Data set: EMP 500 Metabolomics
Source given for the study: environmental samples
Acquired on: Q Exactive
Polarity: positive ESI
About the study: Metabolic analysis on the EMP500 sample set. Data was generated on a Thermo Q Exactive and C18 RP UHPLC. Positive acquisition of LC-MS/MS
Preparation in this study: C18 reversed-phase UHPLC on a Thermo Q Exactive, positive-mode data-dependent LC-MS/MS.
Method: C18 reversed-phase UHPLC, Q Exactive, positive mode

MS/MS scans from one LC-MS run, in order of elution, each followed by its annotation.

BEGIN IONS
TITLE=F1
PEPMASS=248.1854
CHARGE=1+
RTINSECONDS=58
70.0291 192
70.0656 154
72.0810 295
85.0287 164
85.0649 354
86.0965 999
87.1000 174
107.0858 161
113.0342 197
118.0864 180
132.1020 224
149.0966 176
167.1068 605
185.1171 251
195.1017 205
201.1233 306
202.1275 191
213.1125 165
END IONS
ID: Composition C12H26NO4+; not identified further.
Annotated peaks: 85.0287 C4H5O2+; 85.0649 C5H9O+; 107.0858 C8H11+; 149.0966 C10H13O+ (loss of C2H13NO3); 167.1068 C10H15O2+ (loss of C2H11NO2); 185.1171 C10H17O3+ (loss of C2H9NO)

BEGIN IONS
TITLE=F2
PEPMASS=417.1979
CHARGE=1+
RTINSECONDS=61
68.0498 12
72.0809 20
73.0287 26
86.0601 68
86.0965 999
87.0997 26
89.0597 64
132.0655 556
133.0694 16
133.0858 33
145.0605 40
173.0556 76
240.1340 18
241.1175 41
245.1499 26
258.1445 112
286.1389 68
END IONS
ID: C17H29N4O8+; most likely C17H28N4O8 as [M+H]+. No structure assigned. Likely class: Carboxylic acids and derivatives.
Candidates for C17H28N4O8 [M+H]+, with the chance of each: CCC(C)C(NC(=O)C(CC(=O)O)NC(=O)CN)C(=O)N1CC(O)CC1C(=O)O (in silico): 0.07; CC(C)CC(NC(=O)CNC(=O)C(N)CC(=O)O)C(=O)N1CC(O)CC1C(=O)O (in silico): 0.07; CCC(C)C(NC(=O)CNC(=O)C(N)CC(=O)O)C(=O)N1CC(O)CC1C(=O)O (in silico): 0.04; not listed: 0.82
Annotated peaks: 86.0601 C4H8NO+; 86.0965 C5H12N+; 89.0597 C4H9O2+; 132.0655 C5H10NO3+; 173.0556 C6H9N2O4+; 241.1175 C11H17N2O4+; 258.1445 C11H20N3O4+; 286.1389 C12H20N3O5+

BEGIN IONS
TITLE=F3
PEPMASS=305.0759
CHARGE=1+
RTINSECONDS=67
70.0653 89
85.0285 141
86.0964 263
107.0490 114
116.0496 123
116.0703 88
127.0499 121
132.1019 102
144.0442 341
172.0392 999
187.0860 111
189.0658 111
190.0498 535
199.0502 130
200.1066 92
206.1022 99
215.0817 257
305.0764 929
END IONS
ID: C14H13N2O6+; most likely C14H12N2O6 as [M+H]+. No structure assigned. Likely class: Carboxylic acids and derivatives.
Candidates for C14H12N2O6 [M+H]+, with the chance of each: 2-(2-oxo-1,2-dihydroquinoline-4-carboxamido)succinic acid, O=C(O)CC(NC(=O)c1cc(O)nc2ccccc12)C(=O)O: 0.17; not listed: 0.83
Annotated peaks: 70.0653 C4H8N+; 85.0285 C4H5O2+; 107.0490 C7H7O+; 116.0496 C8H6N+; 127.0499 C5H7N2O2+; 144.0442 C9H6NO+; 172.0392 C10H6NO2+; 187.0860 C11H11N2O+; 189.0658 C10H9N2O2+; 190.0498 C10H8NO3+; 199.0502 C11H7N2O2+; 215.0817 C12H11N2O2+ (loss of C2H2O4); 305.0764 C14H13N2O6+ (precursor)

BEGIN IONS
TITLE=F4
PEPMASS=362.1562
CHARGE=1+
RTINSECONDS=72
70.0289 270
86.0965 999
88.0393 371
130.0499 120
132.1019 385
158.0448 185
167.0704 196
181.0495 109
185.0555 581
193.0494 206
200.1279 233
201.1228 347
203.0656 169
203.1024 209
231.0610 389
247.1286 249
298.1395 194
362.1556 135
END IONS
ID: C14H24N3O8+; most likely C14H23N3O8 as [M+H]+. No structure assigned.
Candidates for C14H23N3O8 [M+H]+, with the chance of each: Asp-Asp-Leu, CC(C)CC(NC(=O)C(CC(=O)O)NC(=O)C(N)CC(=O)O)C(=O)O: 0.08; Asp-Asp-Ile, CCC(C)C(NC(=O)C(CC(=O)O)NC(=O)C(N)CC(=O)O)C(=O)O: 0.07; not listed: 0.85
Annotated peaks: 70.0289 C3H4NO+; 86.0965 C5H12N+; 88.0393 C3H6NO2+; 130.0499 C5H8NO3+; 132.1019 C6H14NO2+; 158.0448 C6H8NO4+; 167.0704 C9H11O3+; 181.0495 C9H9O4+; 185.0555 C7H9N2O4+; 193.0494 C10H9O4+; 200.1279 C10H18NO3+; 201.1228 C9H17N2O3+; 203.0656 C7H11N2O5+; 203.1024 C8H15N2O4+; 231.0610 C8H11N2O6+; 247.1286 C10H19N2O5+; 298.1395 C13H20N3O5+ (loss of CH2O2 + H2O); 362.1556 C14H24N3O8+ (precursor)

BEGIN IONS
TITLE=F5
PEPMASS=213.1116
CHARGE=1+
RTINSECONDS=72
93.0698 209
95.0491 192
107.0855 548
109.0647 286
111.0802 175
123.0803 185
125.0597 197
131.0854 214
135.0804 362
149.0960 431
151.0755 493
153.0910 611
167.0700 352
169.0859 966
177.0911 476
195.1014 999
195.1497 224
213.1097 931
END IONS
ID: Unassigned.

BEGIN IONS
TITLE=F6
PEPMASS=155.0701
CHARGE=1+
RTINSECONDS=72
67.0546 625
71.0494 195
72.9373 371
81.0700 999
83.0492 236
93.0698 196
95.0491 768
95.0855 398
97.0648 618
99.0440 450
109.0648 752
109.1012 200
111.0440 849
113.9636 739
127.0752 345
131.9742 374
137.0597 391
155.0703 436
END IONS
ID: Composition C8H11O3+; not identified further.
Annotated peaks: 67.0546 C5H7+ (loss of C3H4O3); 71.0494 C4H7O+ (loss of C4H4O2); 81.0700 C6H9+ (loss of C2H2O3); 83.0492 C5H7O+ (loss of C3H4O2); 93.0698 C7H9+ (loss of CH2O3); 95.0491 C6H7O+ (loss of C2H4O2); 97.0648 C6H9O+ (loss of C2H2O2); 99.0440 C5H7O2+ (loss of C3H4O); 109.0648 C7H9O+ (loss of CH2O2); 111.0440 C6H7O2+ (loss of C2H4O); 127.0752 C7H11O2+ (loss of CO); 137.0597 C8H9O2+ (loss of H2O); 155.0703 C8H11O3+ (precursor)

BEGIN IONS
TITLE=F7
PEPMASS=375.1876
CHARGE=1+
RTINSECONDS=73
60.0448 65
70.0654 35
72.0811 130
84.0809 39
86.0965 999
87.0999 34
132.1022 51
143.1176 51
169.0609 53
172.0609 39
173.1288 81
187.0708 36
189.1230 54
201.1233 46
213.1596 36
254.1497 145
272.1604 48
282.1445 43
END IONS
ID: C15H27N4O7+; most likely C15H26N4O7 as [M+H]+. No structure assigned.
Annotated peaks: 60.0448 C2H6NO+; 72.0811 C4H10N+; 86.0965 C5H12N+; 132.1022 C6H14NO2+; 143.1176 C7H15N2O+; 169.0609 C7H9N2O3+; 173.1288 C8H17N2O2+; 189.1230 C8H17N2O3+; 201.1233 C9H17N2O3+; 254.1497 C12H20N3O3+; 272.1604 C12H22N3O4+; 282.1445 C13H20N3O4+ (loss of C2H7NO3)

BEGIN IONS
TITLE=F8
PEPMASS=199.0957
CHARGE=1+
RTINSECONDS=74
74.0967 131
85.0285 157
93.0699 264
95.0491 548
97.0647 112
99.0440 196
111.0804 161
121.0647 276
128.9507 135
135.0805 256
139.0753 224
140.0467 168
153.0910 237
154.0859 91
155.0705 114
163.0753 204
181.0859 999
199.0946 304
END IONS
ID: C10H15O4+; most likely C10H14O4 as [M+H]+. No structure assigned.
Annotated peaks: 85.0285 C4H5O2+; 93.0699 C7H9+; 95.0491 C6H7O+; 97.0647 C6H9O+; 99.0440 C5H7O2+; 111.0804 C7H11O+ (loss of C3H4O3); 121.0647 C8H9O+ (loss of C2H6O3); 135.0805 C9H11O+ (loss of CH2O2 + H2O); 139.0753 C8H11O2+ (loss of C2H4O2); 140.0467 C7H8O3+•; 153.0910 C9H13O2+ (loss of CH2O2); 155.0705 C8H11O3+ (loss of C2H4O); 163.0753 C10H11O2+ (loss of 2 H2O); 181.0859 C10H13O3+ (loss of H2O); 199.0946 C10H15O4+ (precursor)

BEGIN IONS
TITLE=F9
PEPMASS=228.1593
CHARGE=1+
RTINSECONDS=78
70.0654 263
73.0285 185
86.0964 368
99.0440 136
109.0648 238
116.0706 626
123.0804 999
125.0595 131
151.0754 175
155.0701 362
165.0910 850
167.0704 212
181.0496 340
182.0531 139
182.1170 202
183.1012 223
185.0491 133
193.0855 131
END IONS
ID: Composition C12H22NO3+; not identified further.
Annotated peaks: 73.0285 C3H5O2+; 99.0440 C5H7O2+; 109.0648 C7H9O+; 123.0804 C8H11O+; 125.0595 C7H9O2+; 151.0754 C9H11O2+ (loss of C3H11NO); 155.0701 C8H11O3+ (loss of C4H11N); 165.0910 C10H13O2+ (loss of C2H9NO); 182.1170 C10H16NO2+ (loss of C2H6O); 183.1012 C10H15O3+ (loss of C2H7N)

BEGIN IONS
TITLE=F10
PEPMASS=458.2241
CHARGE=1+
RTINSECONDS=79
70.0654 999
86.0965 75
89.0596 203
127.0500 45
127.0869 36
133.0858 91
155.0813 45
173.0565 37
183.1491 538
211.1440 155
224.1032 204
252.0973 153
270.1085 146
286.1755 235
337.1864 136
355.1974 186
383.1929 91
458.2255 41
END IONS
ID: C19H32N5O8+; most likely C19H31N5O8 as [M+H]+. No structure assigned.
Annotated peaks: 70.0654 C4H8N+; 86.0965 C5H12N+; 89.0596 C4H9O2+; 127.0500 C5H7N2O2+; 133.0858 C6H13O3+; 155.0813 C7H11N2O2+; 183.1491 C10H19N2O+; 211.1440 C11H19N2O2+; 224.1032 C10H14N3O3+; 252.0973 C11H14N3O4+; 270.1085 C11H16N3O5+; 286.1755 C13H24N3O4+; 355.1974 C16H27N4O5+; 383.1929 C17H27N4O6+ (loss of C2H5NO2); 458.2255 C19H32N5O8+ (precursor)

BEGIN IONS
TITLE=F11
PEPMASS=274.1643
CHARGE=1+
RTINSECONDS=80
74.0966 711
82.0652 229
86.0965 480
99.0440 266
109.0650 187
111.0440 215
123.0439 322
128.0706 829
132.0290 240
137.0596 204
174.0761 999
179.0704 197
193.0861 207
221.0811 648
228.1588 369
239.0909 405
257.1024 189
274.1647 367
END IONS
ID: Composition C13H24NO5+; not identified further.
Annotated peaks: 74.0966 C4H12N+; 82.0652 C5H8N+; 86.0965 C5H12N+; 99.0440 C5H7O2+; 109.0650 C7H9O+; 111.0440 C6H7O2+; 123.0439 C7H7O2+; 128.0706 C6H10NO2+; 132.0290 C4H6NO4+; 137.0596 C8H9O2+; 174.0761 C7H12NO4+; 179.0704 C10H11O3+ (loss of C3H13NO2); 193.0861 C11H13O3+ (loss of C2H11NO2); 228.1588 C12H22NO3+ (loss of CH2O2); 274.1647 C13H24NO5+ (precursor)

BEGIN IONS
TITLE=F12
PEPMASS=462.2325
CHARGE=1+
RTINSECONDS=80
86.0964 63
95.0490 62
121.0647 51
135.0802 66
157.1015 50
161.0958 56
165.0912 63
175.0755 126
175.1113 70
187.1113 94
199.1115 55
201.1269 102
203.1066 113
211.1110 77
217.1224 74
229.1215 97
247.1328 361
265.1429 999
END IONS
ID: C21H36NO10+; most likely C21H32O10 as [M+NH4]+. No structure assigned.
Candidates for C21H32O10 [M+NH4]+, with the chance of each: dihydrophaseic acid 4-O-glucoside, CC(C=CC1(O)C2(C)COC1(C)CC(OC1OC(CO)C(O)C(O)C1O)C2)=CC(=O)O: 0.27; CC1C2(OC3OC(CO)C(O)C(O)C3O)CC34CC(=O)OC3(CC(O)C4C)C1(C)CO2: 0.05; not listed: 0.68
Annotated peaks: 95.0490 C6H7O+; 121.0647 C8H9O+; 135.0802 C9H11O+; 157.1015 C12H13+; 161.0958 C11H13O+; 165.0912 C10H13O2+; 175.0755 C11H11O2+; 175.1113 C12H15O+; 187.1113 C13H15O+; 199.1115 C14H15O+; 201.1269 C14H17O+; 203.1066 C13H15O2+; 211.1110 C15H15O+; 217.1224 C14H17O2+; 229.1215 C15H17O2+; 247.1328 C15H19O3+; 265.1429 C15H21O4+

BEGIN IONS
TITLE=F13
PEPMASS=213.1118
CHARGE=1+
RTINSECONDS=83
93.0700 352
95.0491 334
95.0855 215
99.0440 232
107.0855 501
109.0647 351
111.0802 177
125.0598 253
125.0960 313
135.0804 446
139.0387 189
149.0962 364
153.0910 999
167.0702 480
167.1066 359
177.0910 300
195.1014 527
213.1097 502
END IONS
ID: Unknown.

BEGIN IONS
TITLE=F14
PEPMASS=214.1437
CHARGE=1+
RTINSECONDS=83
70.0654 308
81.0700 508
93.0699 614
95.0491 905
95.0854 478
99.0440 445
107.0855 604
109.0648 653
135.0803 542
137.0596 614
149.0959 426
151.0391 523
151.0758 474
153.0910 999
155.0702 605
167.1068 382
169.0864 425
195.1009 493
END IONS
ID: Composition C11H20NO3+; not identified further.
Annotated peaks: 81.0700 C6H9+; 93.0699 C7H9+; 95.0491 C6H7O+; 95.0854 C7H11+; 99.0440 C5H7O2+; 107.0855 C8H11+; 109.0648 C7H9O+; 135.0803 C9H11O+ (loss of C2H9NO2); 137.0596 C8H9O2+ (loss of C3H11NO); 149.0959 C10H13O+ (loss of CH7NO2); 151.0758 C9H11O2+ (loss of C2H9NO); 153.0910 C9H13O2+ (loss of C2H7NO); 155.0702 C8H11O3+ (loss of C3H9N); 167.1068 C10H15O2+ (loss of CH5NO); 169.0864 C9H13O3+ (loss of C2H7N)

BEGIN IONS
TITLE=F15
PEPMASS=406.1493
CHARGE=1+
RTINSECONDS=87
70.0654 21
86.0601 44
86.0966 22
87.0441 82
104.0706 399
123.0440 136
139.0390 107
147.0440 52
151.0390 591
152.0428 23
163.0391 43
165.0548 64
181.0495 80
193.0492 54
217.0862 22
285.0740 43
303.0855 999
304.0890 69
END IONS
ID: C20H24NO8+; most likely C20H23NO8 as [M+H]+. No structure assigned.
Candidates for C20H23NO8 [M+H]+, with the chance of each: O=C(O)CCCNCc1c(O)cc(O)c2c1OC(c1ccc(O)c(O)c1)C(O)C2 (in silico): 0.20; not listed: 0.80
Annotated peaks: 86.0601 C4H8NO+; 87.0441 C4H7O2+; 104.0706 C4H10NO2+; 123.0440 C7H7O2+; 139.0390 C7H7O3+; 147.0440 C9H7O2+; 151.0390 C8H7O3+; 163.0391 C9H7O3+; 165.0548 C9H9O3+; 181.0495 C9H9O4+; 193.0492 C10H9O4+; 303.0855 C16H15O6+

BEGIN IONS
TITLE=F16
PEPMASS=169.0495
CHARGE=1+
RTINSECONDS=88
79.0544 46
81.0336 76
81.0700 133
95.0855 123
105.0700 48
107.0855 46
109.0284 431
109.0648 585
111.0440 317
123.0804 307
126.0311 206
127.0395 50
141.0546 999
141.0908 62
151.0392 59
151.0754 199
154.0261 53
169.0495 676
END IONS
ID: Composition C8H9O4+; not identified further.
Annotated peaks: 79.0544 C6H7+ (loss of C2H2O4); 81.0336 C5H5O+ (loss of C3H4O3); 81.0700 C6H9+ (loss of C2O4); 109.0284 C6H5O2+ (loss of C2H4O2); 111.0440 C6H7O2+ (loss of C2H2O2); 126.0311 C6H6O3+•; 127.0395 C6H7O3+ (loss of C2H2O); 141.0546 C7H9O3+ (loss of CO); 151.0392 C8H7O3+ (loss of H2O); 169.0495 C8H9O4+ (precursor)

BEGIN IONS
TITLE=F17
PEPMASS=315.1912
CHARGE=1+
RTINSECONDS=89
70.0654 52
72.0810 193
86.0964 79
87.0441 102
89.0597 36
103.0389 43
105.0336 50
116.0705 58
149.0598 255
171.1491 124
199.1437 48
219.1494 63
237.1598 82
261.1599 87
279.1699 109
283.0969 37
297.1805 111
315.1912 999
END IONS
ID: Ion formula probably C15H27N2O5+.
Annotated peaks: 70.0654 C4H8N+; 72.0810 C4H10N+; 86.0964 C5H12N+; 87.0441 C4H7O2+; 89.0597 C4H9O2+; 103.0389 C4H7O3+; 105.0336 C7H5O+; 116.0705 C5H10NO2+; 149.0598 C9H9O2+; 171.1491 C9H19N2O+; 199.1437 C10H19N2O2+; 219.1494 C13H19N2O+ (loss of C2H8O4); 237.1598 C13H21N2O2+ (loss of C2H6O3); 261.1599 C15H21N2O2+ (loss of 3 H2O); 279.1699 C15H23N2O3+ (loss of 2 H2O); 297.1805 C15H25N2O4+ (loss of H2O); 315.1912 C15H27N2O5+ (precursor)

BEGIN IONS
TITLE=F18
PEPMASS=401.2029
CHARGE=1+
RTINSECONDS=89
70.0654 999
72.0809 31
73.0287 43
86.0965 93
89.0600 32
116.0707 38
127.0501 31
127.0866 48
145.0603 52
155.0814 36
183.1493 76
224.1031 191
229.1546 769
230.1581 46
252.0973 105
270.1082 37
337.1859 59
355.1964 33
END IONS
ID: C17H29N4O7+; most likely C17H28N4O7 as [M+H]+. No structure assigned.
Candidates for C17H28N4O7 [M+H]+, with the chance of each: CCC(C)C(NC(=O)C1CCCN1C(=O)CNC(=O)C(N)CC(=O)O)C(=O)O (in silico): 0.09; CC(C)CC(NC(=O)C1CCCN1C(=O)CNC(=O)C(N)CC(=O)O)C(=O)O (in silico): 0.04; not listed: 0.87
Annotated peaks: 70.0654 C4H8N+; 73.0287 C3H5O2+; 86.0965 C5H12N+; 127.0866 C6H11N2O+; 145.0603 C5H9N2O3+; 183.1493 C10H19N2O+; 224.1031 C10H14N3O3+; 229.1546 C11H21N2O3+; 252.0973 C11H14N3O4+; 337.1859 C16H25N4O4+ (loss of CH2O2 + H2O)

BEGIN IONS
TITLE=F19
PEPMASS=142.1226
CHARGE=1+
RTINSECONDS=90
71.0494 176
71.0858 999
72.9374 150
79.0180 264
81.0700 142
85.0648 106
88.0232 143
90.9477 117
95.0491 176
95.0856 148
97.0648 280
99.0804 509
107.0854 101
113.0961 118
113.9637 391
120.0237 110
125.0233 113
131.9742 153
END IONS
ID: Composition C8H16NO+; not identified further.
Annotated peaks: 71.0494 C4H7O+ (loss of C4H9N); 71.0858 C5H11+ (loss of C3H5NO); 81.0700 C6H9+ (loss of C2H7NO); 85.0648 C5H9O+ (loss of C3H7N); 95.0856 C7H11+ (loss of CH5NO); 97.0648 C6H9O+ (loss of C2H7N); 99.0804 C6H11O+ (loss of C2H5N); 107.0854 C8H11+ (loss of H2O + NH3); 113.0961 C7H13O+ (loss of CH3N)

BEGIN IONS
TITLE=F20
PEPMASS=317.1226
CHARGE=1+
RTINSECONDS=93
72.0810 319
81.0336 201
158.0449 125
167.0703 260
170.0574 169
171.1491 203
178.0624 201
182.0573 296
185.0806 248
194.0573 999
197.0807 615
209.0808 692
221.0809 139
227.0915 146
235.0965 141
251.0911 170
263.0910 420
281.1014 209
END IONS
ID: C14H21O8+; most likely C14H20O8 as [M+H]+. No structure assigned.
Annotated peaks: 81.0336 C5H5O+; 167.0703 C9H11O3+; 170.0574 C8H10O4+•; 178.0624 C10H10O3+•; 182.0573 C9H10O4+•; 185.0806 C9H13O4+; 194.0573 C10H10O4+•; 197.0807 C10H13O4+; 209.0808 C11H13O4+; 221.0809 C12H13O4+ (loss of C2H8O4); 227.0915 C11H15O5+ (loss of C3H6O3); 235.0965 C13H15O4+ (loss of CH6O4); 251.0911 C13H15O5+ (loss of CH6O3); 263.0910 C14H15O5+ (loss of 3 H2O); 281.1014 C14H17O6+ (loss of 2 H2O)

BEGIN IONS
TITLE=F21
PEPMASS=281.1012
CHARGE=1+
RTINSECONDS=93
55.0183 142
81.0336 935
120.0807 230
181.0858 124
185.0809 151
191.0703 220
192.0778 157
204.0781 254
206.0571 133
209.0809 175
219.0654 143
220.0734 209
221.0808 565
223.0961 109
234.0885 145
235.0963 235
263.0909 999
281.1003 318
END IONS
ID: Formula only (level 4): ion C14H17O6+; adduct uncertain. May be an in-source fragment of F20.
Annotated peaks: 55.0183 C3H3O+; 81.0336 C5H5O+; 181.0858 C10H13O3+; 185.0809 C9H13O4+ (loss of C5H4O2); 191.0703 C11H11O3+ (loss of C3H6O3); 192.0778 C11H12O3+•; 204.0781 C12H12O3+•; 206.0571 C11H10O4+•; 209.0809 C11H13O4+ (loss of C3H4O2); 219.0654 C12H11O4+ (loss of C2H6O2); 220.0734 C12H12O4+•; 221.0808 C12H13O4+ (loss of C2H4O2); 223.0961 C12H15O4+ (loss of C2H2O2); 234.0885 C13H14O4+•; 235.0963 C13H15O4+ (loss of CH2O2); 263.0909 C14H15O5+ (loss of H2O); 281.1003 C14H17O6+ (precursor)

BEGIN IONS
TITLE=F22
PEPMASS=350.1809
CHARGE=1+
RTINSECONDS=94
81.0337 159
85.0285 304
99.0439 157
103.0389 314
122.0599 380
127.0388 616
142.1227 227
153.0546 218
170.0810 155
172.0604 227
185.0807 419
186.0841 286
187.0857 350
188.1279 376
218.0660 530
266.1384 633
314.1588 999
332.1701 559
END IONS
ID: C15H28NO8+; most likely C15H27NO8 as [M+H]+. No structure assigned.
Annotated peaks: 81.0337 C5H5O+; 85.0285 C4H5O2+; 99.0439 C5H7O2+; 103.0389 C4H7O3+; 122.0599 C7H8NO+; 127.0388 C6H7O3+; 142.1227 C8H16NO+; 153.0546 C8H9O3+; 170.0810 C8H12NO3+; 172.0604 C7H10NO4+; 185.0807 C9H13O4+; 188.1279 C9H18NO3+; 218.0660 C8H12NO6+; 266.1384 C14H20NO4+ (loss of CH8O4); 314.1588 C15H24NO6+ (loss of 2 H2O); 332.1701 C15H26NO7+ (loss of H2O)

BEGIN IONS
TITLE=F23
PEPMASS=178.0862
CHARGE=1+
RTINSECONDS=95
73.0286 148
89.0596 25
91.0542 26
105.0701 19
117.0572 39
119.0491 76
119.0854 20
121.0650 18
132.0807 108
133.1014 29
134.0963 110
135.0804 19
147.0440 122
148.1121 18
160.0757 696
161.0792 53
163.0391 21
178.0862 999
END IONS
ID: C10H12NO2+; most likely C10H11NO2 as [M+H]+. No structure assigned.
Candidates for C10H11NO2 [M+H]+, with the chance of each: CN1CC23CC1C=CC2=CC(=O)O3: 0.06; 3-(methylaminomethyl)-3H-2-benzofuran-1-one, CNCC1OC(=O)c2ccccc21: 0.06; not listed: 0.88
Annotated peaks: 73.0286 C3H5O2+; 119.0491 C8H7O+ (loss of C2H5NO); 132.0807 C9H10N+ (loss of CH2O2); 134.0963 C9H12N+ (loss of CO2); 147.0440 C9H7O2+ (loss of CH5N); 160.0757 C10H10NO+ (loss of H2O); 178.0862 C10H12NO2+ (precursor)

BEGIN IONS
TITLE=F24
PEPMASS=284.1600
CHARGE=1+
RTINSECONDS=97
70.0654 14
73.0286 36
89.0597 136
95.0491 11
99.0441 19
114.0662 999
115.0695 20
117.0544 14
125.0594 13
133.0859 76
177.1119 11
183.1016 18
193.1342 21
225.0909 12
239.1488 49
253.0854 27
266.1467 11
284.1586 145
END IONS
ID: Best formula C13H21N3O4 as [M+H]+; not identified further.
Annotated peaks: 89.0597 C4H9O2+; 114.0662 C4H8N3O+; 133.0859 C6H13O3+; 284.1586 C13H22N3O4+ (precursor)

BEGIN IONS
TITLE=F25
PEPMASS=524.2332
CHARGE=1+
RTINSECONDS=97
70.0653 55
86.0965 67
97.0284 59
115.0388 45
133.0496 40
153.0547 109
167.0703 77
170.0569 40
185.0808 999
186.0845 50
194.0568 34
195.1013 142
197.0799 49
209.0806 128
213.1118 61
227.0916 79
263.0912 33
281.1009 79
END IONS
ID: Composition C22H38NO13+; not identified further. Likely class: Organooxygen compounds.
Annotated peaks: 97.0284 C5H5O2+; 115.0388 C5H7O3+; 153.0547 C8H9O3+; 167.0703 C9H11O3+; 185.0808 C9H13O4+; 195.1013 C11H15O3+; 197.0799 C10H13O4+; 209.0806 C11H13O4+; 213.1118 C11H17O4+; 227.0916 C11H15O5+; 281.1009 C14H17O6+

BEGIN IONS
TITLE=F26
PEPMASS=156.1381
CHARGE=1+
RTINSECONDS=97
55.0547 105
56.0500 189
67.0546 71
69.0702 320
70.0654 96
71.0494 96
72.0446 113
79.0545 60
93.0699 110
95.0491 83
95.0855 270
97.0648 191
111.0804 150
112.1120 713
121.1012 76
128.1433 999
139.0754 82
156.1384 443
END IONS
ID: C9H18NO+; most likely C9H17NO as [M+H]+. No structure assigned.
Annotated peaks: 55.0547 C4H7+; 56.0500 C3H6N+; 67.0546 C5H7+ (loss of C4H11NO); 69.0702 C5H9+ (loss of C4H9NO); 70.0654 C4H8N+ (loss of C5H10O); 71.0494 C4H7O+ (loss of C5H11N); 72.0446 C3H6NO+ (loss of C6H12); 79.0545 C6H7+ (loss of C3H11NO); 93.0699 C7H9+ (loss of C2H9NO); 95.0855 C7H11+ (loss of C2H7NO); 97.0648 C6H9O+ (loss of C3H9N); 111.0804 C7H11O+ (loss of C2H7N); 112.1120 C7H14N+ (loss of C2H4O); 121.1012 C9H13+ (loss of H2O + NH3); 128.1433 C8H18N+ (loss of CO); 156.1384 C9H18NO+ (precursor)

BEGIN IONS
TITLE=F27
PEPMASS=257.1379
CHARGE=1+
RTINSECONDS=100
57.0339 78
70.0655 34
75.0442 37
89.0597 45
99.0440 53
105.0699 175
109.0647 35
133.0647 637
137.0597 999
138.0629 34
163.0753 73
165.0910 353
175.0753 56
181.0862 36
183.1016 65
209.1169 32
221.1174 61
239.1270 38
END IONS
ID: Composition C13H21O5+; not identified further.
Annotated peaks: 57.0339 C3H5O+; 89.0597 C4H9O2+; 99.0440 C5H7O2+; 105.0699 C8H9+; 133.0647 C9H9O+; 137.0597 C8H9O2+; 163.0753 C10H11O2+ (loss of C3H10O3); 165.0910 C10H13O2+ (loss of C3H8O3); 175.0753 C11H11O2+ (loss of C2H10O3); 183.1016 C10H15O3+ (loss of C3H6O2); 221.1174 C13H17O3+ (loss of 2 H2O)

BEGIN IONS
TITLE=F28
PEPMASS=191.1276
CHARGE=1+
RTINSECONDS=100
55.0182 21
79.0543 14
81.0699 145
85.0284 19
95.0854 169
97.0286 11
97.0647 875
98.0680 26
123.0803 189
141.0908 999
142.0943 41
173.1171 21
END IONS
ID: C9H19O4+; most likely C9H18O4 as [M+H]+. No structure assigned.
Candidates for C9H18O4 [M+H]+, with the chance of each: 2-(methoxymethyl)-4,6-dimethyloxane-3,5-diol, COCC1OC(C)C(O)C(C)C1O: 0.04; methyl (6S)-6,8-dihydroxyoctanoate, COC(=O)CCCCC(O)CCO: 0.04; 2-(methoxymethyl)-5,6-dimethyloxane-3,4-diol, COCC1OC(C)C(C)C(O)C1O: 0.04; not listed: 0.88
Annotated peaks: 81.0699 C6H9+; 95.0854 C7H11+ (loss of C2H8O4); 97.0647 C6H9O+ (loss of C3H10O3); 123.0803 C8H11O+ (loss of CH8O3); 141.0908 C8H13O2+ (loss of CH6O2)

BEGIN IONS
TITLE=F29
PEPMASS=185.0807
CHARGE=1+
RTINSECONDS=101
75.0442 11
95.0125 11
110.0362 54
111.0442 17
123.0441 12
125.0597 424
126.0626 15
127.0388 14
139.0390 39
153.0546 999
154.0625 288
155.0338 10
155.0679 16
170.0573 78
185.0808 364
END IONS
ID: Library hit: 3,4,5-Trimethoxyphenol; C9H12O4; [M+H]+; COc1cc(O)cc(OC)c1OC. Co-elutes with F25, which gives this ion as a fragment: possibly formed in the source.
Annotated peaks: 75.0442 C3H7O2+; 111.0442 C6H7O2+ (loss of C3H6O2); 123.0441 C7H7O2+ (loss of C2H6O2); 125.0597 C7H9O2+ (loss of C2H4O2); 127.0388 C6H7O3+ (loss of C3H6O); 139.0390 C7H7O3+ (loss of C2H6O); 153.0546 C8H9O3+ (loss of CH4O); 154.0625 C8H10O3+•; 155.0338 C7H7O4+ (loss of C2H6); 185.0808 C9H13O4+ (precursor)
